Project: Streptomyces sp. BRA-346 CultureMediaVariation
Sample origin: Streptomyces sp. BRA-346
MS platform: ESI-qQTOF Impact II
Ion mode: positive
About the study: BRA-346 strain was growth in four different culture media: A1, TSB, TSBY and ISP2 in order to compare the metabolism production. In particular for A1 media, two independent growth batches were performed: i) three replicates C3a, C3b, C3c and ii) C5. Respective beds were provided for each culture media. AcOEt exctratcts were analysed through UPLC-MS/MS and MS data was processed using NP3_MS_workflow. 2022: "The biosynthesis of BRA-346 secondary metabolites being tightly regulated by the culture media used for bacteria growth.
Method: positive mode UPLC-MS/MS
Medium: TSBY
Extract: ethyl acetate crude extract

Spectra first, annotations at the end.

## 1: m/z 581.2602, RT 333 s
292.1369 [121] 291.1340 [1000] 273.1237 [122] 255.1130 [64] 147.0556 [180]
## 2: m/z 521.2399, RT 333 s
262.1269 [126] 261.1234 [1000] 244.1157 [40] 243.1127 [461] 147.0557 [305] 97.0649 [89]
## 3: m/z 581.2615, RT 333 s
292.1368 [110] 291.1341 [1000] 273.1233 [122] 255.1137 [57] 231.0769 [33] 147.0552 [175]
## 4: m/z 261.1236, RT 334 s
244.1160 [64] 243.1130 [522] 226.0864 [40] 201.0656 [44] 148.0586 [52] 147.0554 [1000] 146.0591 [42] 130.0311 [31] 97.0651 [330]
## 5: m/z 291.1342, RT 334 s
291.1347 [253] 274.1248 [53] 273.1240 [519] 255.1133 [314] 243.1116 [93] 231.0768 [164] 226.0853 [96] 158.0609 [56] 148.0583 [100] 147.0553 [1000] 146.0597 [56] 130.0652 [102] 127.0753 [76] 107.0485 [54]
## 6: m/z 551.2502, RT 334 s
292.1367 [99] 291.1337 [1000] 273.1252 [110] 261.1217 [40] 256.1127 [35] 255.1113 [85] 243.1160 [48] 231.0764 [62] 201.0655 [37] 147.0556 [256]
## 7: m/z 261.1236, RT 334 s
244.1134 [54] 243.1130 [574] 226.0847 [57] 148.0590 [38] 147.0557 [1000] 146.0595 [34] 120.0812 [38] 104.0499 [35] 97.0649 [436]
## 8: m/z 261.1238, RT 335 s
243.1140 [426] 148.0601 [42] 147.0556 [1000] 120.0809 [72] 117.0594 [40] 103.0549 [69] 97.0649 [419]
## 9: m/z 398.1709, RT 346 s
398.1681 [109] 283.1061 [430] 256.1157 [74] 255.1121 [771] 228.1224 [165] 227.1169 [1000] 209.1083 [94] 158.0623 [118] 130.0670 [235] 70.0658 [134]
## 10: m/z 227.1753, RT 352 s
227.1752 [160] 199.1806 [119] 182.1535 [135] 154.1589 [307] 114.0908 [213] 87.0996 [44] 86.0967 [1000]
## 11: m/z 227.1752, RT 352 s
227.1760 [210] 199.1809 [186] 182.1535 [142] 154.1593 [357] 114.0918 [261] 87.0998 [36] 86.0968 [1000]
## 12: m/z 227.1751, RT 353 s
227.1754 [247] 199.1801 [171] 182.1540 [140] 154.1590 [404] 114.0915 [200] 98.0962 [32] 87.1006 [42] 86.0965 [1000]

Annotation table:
1 (581.2602): Unknown.
2 (521.2399): Composition C28H33N4O6+; not identified further.
Peak assignments: m/z 261.1234 C14H17N2O3+; m/z 243.1127 C14H15N2O2+; m/z 147.0557 C8H7N2O+; m/z 97.0649 C6H9O+
3 (581.2615): Not annotated.
4 (261.1236): Composition C14H17N2O3+; not identified further. Class: Diazanaphthalenes.
Peak assignments: m/z 243.1130 C14H15N2O2+ (loss of H2O); m/z 226.0864 C14H12NO2+ (loss of H2O + NH3); m/z 201.0656 C11H9N2O2+ (loss of C3H8O); m/z 147.0554 C8H7N2O+; m/z 97.0651 C6H9O+
5 (291.1342): Composition C15H19N2O4+; not identified further.
Peak assignments: m/z 291.1347 C15H19N2O4+ (precursor); m/z 273.1240 C15H17N2O3+ (loss of H2O); m/z 255.1133 C15H15N2O2+ (loss of 2 H2O); m/z 231.0768 C12H11N2O3+ (loss of C3H8O); m/z 226.0853 C14H12NO2+ (loss of CH7NO2); m/z 158.0609 C10H8NO+; m/z 147.0553 C8H7N2O+; m/z 146.0597 C9H8NO+; m/z 130.0652 C9H8N+; m/z 127.0753 C7H11O2+; m/z 107.0485 C7H7O+
6 (551.2502): Unknown.
7 (261.1236): Composition C14H17N2O3+; not identified further. Class: Diazanaphthalenes.
Peak assignments: m/z 243.1130 C14H15N2O2+ (loss of H2O); m/z 147.0557 C8H7N2O+; m/z 97.0649 C6H9O+
8 (261.1238): C14H17N2O3+; most likely C14H16N2O3 as [M+H]+. No structure assigned. Class: Diazanaphthalenes.
Peak assignments: m/z 243.1140 C14H15N2O2+ (loss of H2O); m/z 147.0556 C8H7N2O+; m/z 120.0809 C8H10N+; m/z 103.0549 C8H7+; m/z 97.0649 C6H9O+
9 (398.1709): Not annotated.
10 (227.1753): Composition C12H23N2O2+; not identified further. Class: Carboxylic acids and derivatives.
Peak assignments: m/z 227.1752 C12H23N2O2+ (precursor); m/z 199.1806 C11H23N2O+ (loss of CO); m/z 182.1535 C11H20NO+ (loss of CH3NO); m/z 154.1589 C10H20N+ (loss of C2H3NO2); m/z 114.0908 C6H12NO+; m/z 86.0967 C5H12N+
11 (227.1752): Composition C12H23N2O2+; not identified further. Class: Carboxylic acids and derivatives.
Peak assignments: m/z 227.1760 C12H23N2O2+ (precursor); m/z 199.1809 C11H23N2O+ (loss of CO); m/z 182.1535 C11H20NO+ (loss of CH3NO); m/z 154.1593 C10H20N+ (loss of C2H3NO2); m/z 114.0918 C6H12NO+; m/z 86.0968 C5H12N+
12 (227.1751): Composition C12H23N2O2+; not identified further. Class: Carboxylic acids and derivatives.
Peak assignments: m/z 227.1754 C12H23N2O2+ (precursor); m/z 199.1801 C11H23N2O+ (loss of CO); m/z 182.1540 C11H20NO+ (loss of CH3NO); m/z 154.1590 C10H20N+ (loss of C2H3NO2); m/z 114.0915 C6H12NO+; m/z 86.0965 C5H12N+
